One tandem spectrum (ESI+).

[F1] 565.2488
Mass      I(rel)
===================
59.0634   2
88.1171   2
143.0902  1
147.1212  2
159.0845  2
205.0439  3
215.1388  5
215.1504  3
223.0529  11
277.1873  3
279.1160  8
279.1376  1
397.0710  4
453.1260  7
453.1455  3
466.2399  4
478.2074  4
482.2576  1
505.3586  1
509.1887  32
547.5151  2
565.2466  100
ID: The ion is best explained as C28H31F2N8O3+. RT = 3.4 min.
Peaks:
  m/z 565.2466 C28H31F2N8O3+ (precursor)
  m/z 509.1887 C24H23F2N8O3+ (C4H8 lost)
  m/z 478.2074 C26H26F2N5O2+ (C2H5N3O lost)
  m/z 466.2399 C26H30F2N5O+ (C2HN3O2 lost)
  m/z 453.1455 C22H19F2N6O3+
  m/z 453.1260 C20H15F2N8O3+
  m/z 397.0710 C17H9F2N7O3+•
  m/z 277.1873 C12H21N8+
  m/z 215.1504 C9H19N4O2+

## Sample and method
Run type: pooled QC
Method: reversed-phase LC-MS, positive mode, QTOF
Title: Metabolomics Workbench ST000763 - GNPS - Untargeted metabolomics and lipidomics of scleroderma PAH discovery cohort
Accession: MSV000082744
